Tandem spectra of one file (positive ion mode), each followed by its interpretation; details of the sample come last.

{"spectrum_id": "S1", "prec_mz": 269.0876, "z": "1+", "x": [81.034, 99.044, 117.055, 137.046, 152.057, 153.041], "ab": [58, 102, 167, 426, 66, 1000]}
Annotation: Likely formula C10H12N4O5 ([M+H]+, ion C10H13N4O5+). (p = 0.93). Elutes at 0.5 min.
Structure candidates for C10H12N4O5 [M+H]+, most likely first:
O=c1[nH]c(=O)c2ncn(C3CC(O)C(CO)O3)c2[nH]1: 6%
O=c1c2ncn(C3CC(O)C(CO)O3)c2ncn1O: 4%
not listed: 90%
Fragment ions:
m/z 81.034 C5H5O+
m/z 99.044 C5H7O2+
m/z 117.055 C5H9O3+
m/z 137.046 C5H5N4O+
m/z 153.041 C5H5N4O2+

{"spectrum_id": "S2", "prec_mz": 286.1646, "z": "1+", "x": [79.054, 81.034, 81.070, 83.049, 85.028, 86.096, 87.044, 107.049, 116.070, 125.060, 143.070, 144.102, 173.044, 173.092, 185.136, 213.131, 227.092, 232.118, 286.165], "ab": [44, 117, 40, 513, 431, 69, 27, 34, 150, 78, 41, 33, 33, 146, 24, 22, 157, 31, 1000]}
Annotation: Fragments are those of a acylcarnitine. Mass fits CAR 7:2;O, C14H23NO5, as [M+H]+. Elutes at 1.1 min.
Fragment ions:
m/z 79.054 C6H7+
m/z 81.034 C5H5O+
m/z 81.070 C6H9+
m/z 83.049 C5H7O+
m/z 85.028 C4H5O2+
m/z 86.096 C5H12N+
m/z 87.044 C4H7O2+
m/z 107.049 C7H7O+
m/z 116.070 C5H10NO2+
m/z 125.060 C7H9O2+
m/z 143.070 C7H11O3+
m/z 144.102 C7H14NO2+
m/z 173.044 C7H9O5+
m/z 227.092 C11H15O5+ (C3H9N lost)
m/z 232.118 C10H18NO5+ (C4H6 lost)
m/z 286.165 precursor

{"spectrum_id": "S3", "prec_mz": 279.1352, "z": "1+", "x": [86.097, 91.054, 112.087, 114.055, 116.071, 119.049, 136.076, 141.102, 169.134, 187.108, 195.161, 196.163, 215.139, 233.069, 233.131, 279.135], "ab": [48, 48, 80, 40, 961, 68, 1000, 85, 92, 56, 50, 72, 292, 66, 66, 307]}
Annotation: Ion formula probably C14H19N2O4+. (p = 0.72). Elutes at 0.6 min.
Fragment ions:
m/z 86.097 C5H12N+
m/z 91.054 C7H7+
m/z 114.055 C5H8NO2+
m/z 116.071 C5H10NO2+
m/z 119.049 C8H7O+
m/z 136.076 C8H10NO+
m/z 141.102 C7H13N2O+
m/z 187.108 C8H15N2O3+ (C6H4O lost)
m/z 279.135 precursor

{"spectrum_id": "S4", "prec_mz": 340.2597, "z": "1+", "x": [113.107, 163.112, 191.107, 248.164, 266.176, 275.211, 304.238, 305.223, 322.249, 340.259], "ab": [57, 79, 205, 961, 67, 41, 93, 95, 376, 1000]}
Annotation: Ion formula probably C18H34N3O3+. (p = 0.65). Elutes at 1.4 min.
Fragment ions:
m/z 113.107 C6H13N2+
m/z 163.112 C11H15O+
m/z 248.164 C15H22NO2+ (C3H12N2O lost)
m/z 266.176 C15H24NO3+ (C3H10N2 lost)
m/z 275.211 C17H27N2O+ (CH7NO2 lost)
m/z 304.238 C18H30N3O+ (2 H2O lost)
m/z 305.223 C18H29N2O2+ (H2O + NH3 lost)
m/z 322.249 C18H32N3O2+ (H2O lost)
m/z 340.259 precursor

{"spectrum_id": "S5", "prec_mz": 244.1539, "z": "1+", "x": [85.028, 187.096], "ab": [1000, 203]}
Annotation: The ion is C12H22NO4+. (p = 0.96). Elutes at 1.5 min.
Fragment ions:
m/z 85.028 C4H5O2+
m/z 187.096 C9H15O4+ (C3H7N lost)

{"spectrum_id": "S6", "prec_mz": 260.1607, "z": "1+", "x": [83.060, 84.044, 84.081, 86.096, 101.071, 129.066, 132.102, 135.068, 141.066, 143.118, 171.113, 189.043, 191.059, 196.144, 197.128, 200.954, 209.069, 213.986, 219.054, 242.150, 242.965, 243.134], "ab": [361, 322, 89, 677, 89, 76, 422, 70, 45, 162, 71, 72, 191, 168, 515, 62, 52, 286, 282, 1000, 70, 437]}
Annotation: Likely formula C11H21N3O4 ([M+H]+, ion C11H22N3O4+). Class: Carboxylic acids and derivatives. (p = 0.95). Elutes at 0.6 min.
Structure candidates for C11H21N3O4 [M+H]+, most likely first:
Gln-Ile, CCC(C)C(NC(=O)C(N)CCC(N)=O)C(=O)O: 10%
Gln-Leu, CC(C)CC(NC(=O)C(N)CCC(N)=O)C(=O)O: 6%
not listed: 84%
Fragment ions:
m/z 83.060 C4H7N2+
m/z 84.044 C4H6NO+
m/z 84.081 C5H10N+
m/z 86.096 C5H12N+
m/z 101.071 C4H9N2O+
m/z 129.066 C5H9N2O2+
m/z 132.102 C6H14NO2+
m/z 141.066 C6H9N2O2+
m/z 143.118 C7H15N2O+
m/z 171.113 C8H15N2O2+ (C3H7NO2 lost)
m/z 196.144 C10H18N3O+ (CH2O2 + H2O lost)
m/z 197.128 C10H17N2O2+ (CH5NO2 lost)
m/z 242.150 C11H20N3O3+ (H2O lost)
m/z 243.134 C11H19N2O4+ (NH3 lost)

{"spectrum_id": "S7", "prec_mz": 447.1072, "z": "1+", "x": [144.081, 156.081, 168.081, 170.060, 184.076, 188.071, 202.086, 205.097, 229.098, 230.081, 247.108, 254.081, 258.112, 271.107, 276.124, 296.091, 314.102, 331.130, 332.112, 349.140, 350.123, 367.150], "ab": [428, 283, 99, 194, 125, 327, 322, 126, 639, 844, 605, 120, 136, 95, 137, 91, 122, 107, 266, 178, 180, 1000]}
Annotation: Likely formula C17H22N2O10S ([M+H]+, ion C17H23N2O10S+). (p = 1.00). Elutes at 0.6 min.
Fragment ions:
m/z 144.081 C10H10N+
m/z 156.081 C11H10N+
m/z 168.081 C12H10N+
m/z 170.060 C11H8NO+
m/z 184.076 C12H10NO+
m/z 188.071 C11H10NO2+
m/z 202.086 C12H12NO2+
m/z 205.097 C11H13N2O2+
m/z 229.098 C13H13N2O2+
m/z 230.081 C13H12NO3+
m/z 247.108 C13H15N2O3+
m/z 254.081 C15H12NO3+
m/z 258.112 C15H16NO3+
m/z 271.107 C15H15N2O3+
m/z 276.124 C15H18NO4+
m/z 331.130 C14H23N2O5S+
m/z 349.140 C17H21N2O6+ (H2O4S lost)
m/z 350.123 C17H20NO7+ (H3NO3S lost)
m/z 367.150 C17H23N2O7+ (SO3 lost)

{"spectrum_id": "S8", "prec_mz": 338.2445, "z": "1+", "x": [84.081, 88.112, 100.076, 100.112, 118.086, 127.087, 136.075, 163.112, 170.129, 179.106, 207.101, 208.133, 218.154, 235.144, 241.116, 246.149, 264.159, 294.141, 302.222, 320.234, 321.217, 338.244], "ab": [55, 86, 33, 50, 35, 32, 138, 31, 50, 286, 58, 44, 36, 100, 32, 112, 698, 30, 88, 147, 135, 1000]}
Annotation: Ion formula probably C18H32N3O3+. (p = 0.82). Elutes at 0.6 min.
Fragment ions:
m/z 84.081 C5H10N+
m/z 88.112 C5H14N+
m/z 100.076 C5H10NO+
m/z 100.112 C6H14N+
m/z 118.086 C5H12NO2+
m/z 127.087 C6H11N2O+
m/z 136.075 C8H10NO+
m/z 163.112 C11H15O+
m/z 170.129 C8H16N3O+
m/z 179.106 C11H15O2+
m/z 207.101 C12H15O3+
m/z 208.133 C12H18NO2+
m/z 218.154 C14H20NO+
m/z 235.144 C13H19N2O2+
m/z 246.149 C15H20NO2+ (C3H12N2O lost)
m/z 264.159 C15H22NO3+ (C3H10N2 lost)
m/z 302.222 C18H28N3O+ (2 H2O lost)
m/z 320.234 C18H30N3O2+ (H2O lost)
m/z 321.217 C18H29N2O3+ (NH3 lost)
m/z 338.244 precursor

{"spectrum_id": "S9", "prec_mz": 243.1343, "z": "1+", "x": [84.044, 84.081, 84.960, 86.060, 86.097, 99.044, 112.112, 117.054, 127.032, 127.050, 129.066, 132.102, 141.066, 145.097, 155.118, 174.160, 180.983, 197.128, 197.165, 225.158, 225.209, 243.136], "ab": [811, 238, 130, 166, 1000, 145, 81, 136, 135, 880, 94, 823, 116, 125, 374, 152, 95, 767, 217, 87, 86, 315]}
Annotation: The ion is C11H19N2O4+. Class: Carboxylic acids and derivatives. (p = 1.00). Elutes at 0.7 min.
Fragment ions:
m/z 84.044 C4H6NO+
m/z 84.081 C5H10N+
m/z 86.060 C4H8NO+
m/z 86.097 C5H12N+
m/z 99.044 C5H7O2+
m/z 112.112 C7H14N+
m/z 117.054 C5H9O3+
m/z 127.050 C5H7N2O2+
m/z 129.066 C5H9N2O2+
m/z 132.102 C6H14NO2+
m/z 141.066 C6H9N2O2+
m/z 145.097 C6H13N2O2+ (C5H6O2 lost)
m/z 155.118 C8H15N2O+ (C3H4O3 lost)
m/z 197.128 C10H17N2O2+ (CH2O2 lost)
m/z 243.136 precursor

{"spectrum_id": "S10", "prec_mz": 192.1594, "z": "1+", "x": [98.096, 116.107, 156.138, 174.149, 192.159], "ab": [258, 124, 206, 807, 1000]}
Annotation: Level 2: Triisopropanolamine | C9H21NO3 | [M+H]+ | OC(C)CN(CC(C)O)CC(C)O. Elutes at 0.4 min.
Fragment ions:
m/z 98.096 C6H12N+ (C3H10O3 lost)
m/z 116.107 C6H14NO+ (C3H8O2 lost)
m/z 156.138 C9H18NO+ (2 H2O lost)
m/z 174.149 C9H20NO2+ (H2O lost)
m/z 192.159 precursor

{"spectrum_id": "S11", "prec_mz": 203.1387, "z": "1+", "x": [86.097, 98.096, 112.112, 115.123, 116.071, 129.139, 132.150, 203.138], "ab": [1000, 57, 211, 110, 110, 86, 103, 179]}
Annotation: Likely formula C9H18N2O3 ([M+H]+, ion C9H19N2O3+). Class: Carboxylic acids and derivatives. (p = 0.94). Elutes at 0.4 min.
Fragment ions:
m/z 86.097 C5H12N+
m/z 98.096 C6H12N+
m/z 112.112 C7H14N+ (C2H5NO3 lost)
m/z 115.123 C6H15N2+ (C3H4O3 lost)
m/z 116.071 C5H10NO2+ (C4H9NO lost)
m/z 129.139 C7H17N2+ (C2H2O3 lost)
m/z 203.138 precursor

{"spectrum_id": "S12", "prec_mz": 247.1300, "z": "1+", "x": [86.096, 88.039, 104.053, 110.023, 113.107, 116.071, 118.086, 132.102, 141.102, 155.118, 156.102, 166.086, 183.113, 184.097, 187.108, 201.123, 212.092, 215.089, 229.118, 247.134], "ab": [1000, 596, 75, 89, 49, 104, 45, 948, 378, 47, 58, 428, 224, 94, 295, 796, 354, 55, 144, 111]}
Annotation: [M+H]+, C10H18N2O5, CC(C)CC(NC(=O)C(N)CC(=O)O)C(=O)O, aspartylleucine [level 2] A positional isomer or stereoisomer could give the same spectrum. (Organic acids and derivatives > Carboxylic acids and derivatives). Elutes at 0.7 min.
Fragment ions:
m/z 86.096 C5H12N+
m/z 88.039 C3H6NO2+
m/z 110.023 C5H4NO2+
m/z 113.107 C6H13N2+
m/z 116.071 C5H10NO2+
m/z 132.102 C6H14NO2+
m/z 141.102 C7H13N2O+
m/z 155.118 C8H15N2O+ (C2H4O4 lost)
m/z 156.102 C8H14NO2+ (C2H5NO3 lost)
m/z 166.086 C9H12NO2+ (CH7NO3 lost)
m/z 183.113 C9H15N2O2+ (CH2O2 + H2O lost)
m/z 184.097 C9H14NO3+ (CH5NO2 lost)
m/z 187.108 C8H15N2O3+ (C2H4O2 lost)
m/z 201.123 C9H17N2O3+ (CH2O2 lost)
m/z 212.092 C10H14NO4+ (H2O + NH3 lost)
m/z 229.118 C10H17N2O4+ (H2O lost)

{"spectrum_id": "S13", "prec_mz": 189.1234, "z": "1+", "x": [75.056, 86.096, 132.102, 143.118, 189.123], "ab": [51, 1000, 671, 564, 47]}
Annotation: Likely formula C8H16N2O3 ([M+H]+, ion C8H17N2O3+). Class: Carboxylic acids and derivatives. (p = 0.98). Elutes at 0.6 min.
Structure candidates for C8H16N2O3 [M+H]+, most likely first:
Gly-Ile, CCC(C)C(NC(=O)CN)C(=O)O: 16%
Gly-Leu, CC(C)CC(NC(=O)CN)C(=O)O: 12%
not listed: 72%
Fragment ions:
m/z 75.056 C2H7N2O+
m/z 86.096 C5H12N+
m/z 132.102 C6H14NO2+ (C2H3NO lost)
m/z 143.118 C7H15N2O+ (CH2O2 lost)
m/z 189.123 precursor

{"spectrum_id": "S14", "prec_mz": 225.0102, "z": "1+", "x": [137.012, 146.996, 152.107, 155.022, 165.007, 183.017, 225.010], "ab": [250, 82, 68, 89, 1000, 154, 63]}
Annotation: Ion formula probably C7H10KN2O2S+. (p = 0.85). Elutes at 0.5 min.
Fragment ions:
m/z 137.012 C4H6KN2O+ (C3H4OS lost)
m/z 146.996 C5H4KN2O+ (C2H6OS lost)
m/z 155.022 C4H8KN2O2+ (C3H2S lost)
m/z 165.007 C5H6KN2O2+ (C2H4S lost)
m/z 225.010 precursor

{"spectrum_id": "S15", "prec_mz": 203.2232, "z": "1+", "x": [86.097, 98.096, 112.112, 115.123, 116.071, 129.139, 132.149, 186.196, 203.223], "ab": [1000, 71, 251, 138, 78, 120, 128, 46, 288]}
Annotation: Likely formula C10H26N4 ([M+H]+, ion C10H27N4+). Class: Organonitrogen compounds. (p = 0.97). Elutes at 0.4 min.
Structure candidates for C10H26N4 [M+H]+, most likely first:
Spermine, NCCCNCCCCNCCCN: 17%
not listed: 83%
Fragment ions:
m/z 86.097 C5H12N+
m/z 98.096 C6H12N+
m/z 115.123 C6H15N2+ (C4H12N2 lost)
m/z 129.139 C7H17N2+ (C3H10N2 lost)
m/z 132.149 C6H18N3+ (C4H9N lost)
m/z 186.196 C10H24N3+ (NH3 lost)
m/z 203.223 precursor

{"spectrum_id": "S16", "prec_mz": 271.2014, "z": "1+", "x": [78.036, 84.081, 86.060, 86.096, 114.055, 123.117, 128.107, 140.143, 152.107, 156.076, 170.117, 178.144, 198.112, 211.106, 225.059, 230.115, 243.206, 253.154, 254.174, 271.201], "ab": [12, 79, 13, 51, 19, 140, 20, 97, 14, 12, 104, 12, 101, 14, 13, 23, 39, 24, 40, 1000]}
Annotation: Likely formula C14H26N2O3 ([M+H]+, ion C14H27N2O3+). (p = 0.92). Elutes at 0.6 min.
Structure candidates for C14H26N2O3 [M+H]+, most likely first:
CC1(C)CC(N(C=O)CCCC(=O)O)CC(C)(C)N1 (in silico): 16%
CC1(C)CC(NC(=O)CCCC(=O)O)CC(C)(C)N1: 5%
not listed: 79%
Fragment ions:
m/z 84.081 C5H10N+
m/z 86.060 C4H8NO+
m/z 86.096 C5H12N+
m/z 114.055 C5H8NO2+
m/z 123.117 C9H15+
m/z 128.107 C7H14NO+
m/z 140.143 C9H18N+
m/z 152.107 C9H14NO+
m/z 170.117 C9H16NO2+
m/z 178.144 C8H20NO3+ (C6H7N lost)
m/z 198.112 C10H16NO3+ (C4H11N lost)
m/z 243.206 C13H27N2O2+ (CO lost)
m/z 254.174 C14H24NO3+ (NH3 lost)
m/z 271.201 precursor

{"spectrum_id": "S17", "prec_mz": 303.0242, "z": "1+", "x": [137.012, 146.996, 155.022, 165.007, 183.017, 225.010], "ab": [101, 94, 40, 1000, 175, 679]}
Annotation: Unassigned. Elutes at 0.4 min.

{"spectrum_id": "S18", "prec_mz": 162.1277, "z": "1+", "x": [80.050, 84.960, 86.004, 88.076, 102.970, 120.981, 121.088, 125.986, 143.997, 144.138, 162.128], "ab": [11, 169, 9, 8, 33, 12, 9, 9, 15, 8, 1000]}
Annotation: Unknown. Elutes at 0.8 min.

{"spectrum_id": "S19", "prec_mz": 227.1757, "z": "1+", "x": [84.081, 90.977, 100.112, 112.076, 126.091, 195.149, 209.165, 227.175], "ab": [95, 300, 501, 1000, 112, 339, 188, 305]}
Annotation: The ion is C12H23N2O2+. (p = 0.99). Elutes at 1.5 min.
Fragment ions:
m/z 84.081 C5H10N+
m/z 100.112 C6H14N+
m/z 112.076 C6H10NO+
m/z 126.091 C7H12NO+
m/z 195.149 C11H19N2O+ (CH4O lost)
m/z 209.165 C12H21N2O+ (H2O lost)
m/z 227.175 precursor

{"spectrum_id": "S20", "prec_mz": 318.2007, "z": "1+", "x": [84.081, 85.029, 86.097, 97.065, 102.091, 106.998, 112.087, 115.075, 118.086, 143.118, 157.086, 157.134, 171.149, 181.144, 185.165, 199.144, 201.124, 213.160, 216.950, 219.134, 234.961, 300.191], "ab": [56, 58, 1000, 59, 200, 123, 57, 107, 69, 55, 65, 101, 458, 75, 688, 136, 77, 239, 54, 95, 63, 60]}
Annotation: Likely formula C14H27N3O5 ([M+H]+, ion C14H28N3O5+). (p = 0.95). Elutes at 0.5 min.
Fragment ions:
m/z 84.081 C5H10N+
m/z 85.029 C4H5O2+
m/z 86.097 C5H12N+
m/z 97.065 C6H9O+
m/z 102.091 C5H12NO+
m/z 106.998 C2H3O5+
m/z 112.087 C5H10N3+
m/z 115.075 C6H11O2+
m/z 118.086 C5H12NO2+
m/z 143.118 C7H15N2O+
m/z 157.086 C8H13O3+
m/z 157.134 C8H17N2O+
m/z 171.149 C9H19N2O+
m/z 185.165 C10H21N2O+
m/z 199.144 C10H19N2O2+
m/z 201.124 C9H17N2O3+
m/z 213.160 C11H21N2O2+
m/z 219.134 C9H19N2O4+ (C5H9NO lost)
m/z 300.191 C14H26N3O4+ (H2O lost)

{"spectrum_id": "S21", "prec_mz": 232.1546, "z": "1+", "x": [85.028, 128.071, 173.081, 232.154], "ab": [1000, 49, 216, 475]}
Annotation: Lipid: CAR 4:0 (C11H21NO4, [M+H]+). Elutes at 0.5 min.
Fragment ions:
m/z 85.028 C4H5O2+
m/z 128.071 C6H10NO2+
m/z 173.081 C8H13O4+ (C3H9N lost)
m/z 232.154 precursor

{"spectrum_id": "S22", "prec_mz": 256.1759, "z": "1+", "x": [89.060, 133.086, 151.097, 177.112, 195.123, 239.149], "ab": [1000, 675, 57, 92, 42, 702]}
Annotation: [M+NH4]+ of C10H22O6: pentaethylene glycol, OCCOCCOCCOCCOCCO. Class: Organooxygen compounds. (p = 0.91). Elutes at 0.9 min.
Structure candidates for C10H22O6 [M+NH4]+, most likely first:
pentaethylene glycol, OCCOCCOCCOCCOCCO: 91%
not listed: 9%
Fragment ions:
m/z 89.060 C4H9O2+ (piece *CCOCCO)
m/z 133.086 C6H13O3+ (piece *CCOCCOCCO)
m/z 151.097 C6H15O4+ (piece *OCCOCCOCCO)
m/z 177.112 C8H17O4+ (piece *CCOCCOCCOCCO)
m/z 195.123 C8H19O5+ (piece *OCCOCCOCCOCCO)
m/z 239.149 C10H23O6+ (NH3 lost)

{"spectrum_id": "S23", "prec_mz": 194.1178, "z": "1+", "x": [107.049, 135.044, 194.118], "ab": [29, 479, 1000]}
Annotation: The ion is C11H16NO2+. (p = 1.00). Elutes at 1.3 min.
Fragment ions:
m/z 107.049 C7H7O+ (C4H9NO lost)
m/z 135.044 C8H7O2+ (C3H9N lost)
m/z 194.118 precursor

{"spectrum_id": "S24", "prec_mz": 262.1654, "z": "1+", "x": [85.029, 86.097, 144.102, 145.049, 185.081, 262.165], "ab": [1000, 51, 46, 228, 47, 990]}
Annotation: [M+H]+ of CAR 5:0;O, C12H23NO5 (rule-based lipid annotation). Elutes at 0.5 min.
Fragment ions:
m/z 85.029 C4H5O2+
m/z 86.097 C5H12N+
m/z 144.102 C7H14NO2+
m/z 145.049 C6H9O4+
m/z 185.081 C9H13O4+ (C3H11NO lost)
m/z 262.165 precursor

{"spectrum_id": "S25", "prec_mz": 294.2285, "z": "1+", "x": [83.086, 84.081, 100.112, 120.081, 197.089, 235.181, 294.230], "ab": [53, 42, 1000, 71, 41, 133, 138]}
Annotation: Likely formula C14H31NO5 ([M+H]+, ion C14H32NO5+). Class: Organooxygen compounds. (p = 0.95). Elutes at 0.6 min.
Structure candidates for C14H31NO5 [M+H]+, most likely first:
NCCCCCCOCCOCCOCCOCCO (in silico): 14%
not listed: 86%
Fragment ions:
m/z 83.086 C6H11+
m/z 84.081 C5H10N+
m/z 100.112 C6H14N+
m/z 120.081 C8H10N+
m/z 294.230 precursor

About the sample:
Sample origin: Tunicata
Mass spectrometer: Q Exactive
Study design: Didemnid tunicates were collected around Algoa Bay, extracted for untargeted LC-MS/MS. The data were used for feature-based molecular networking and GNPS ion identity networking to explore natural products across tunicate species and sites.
Preparation in this study: Frozen tunicate tissue extracted with dichloromethane-methanol (2:1); reverse phase C18 LC, ESI positive, Q Exactive.
This injection: method: C18 reverse phase, ESI positive, Q Exactive; material: tunicate tissue; extract: dichloromethane-methanol (2:1)
Dataset: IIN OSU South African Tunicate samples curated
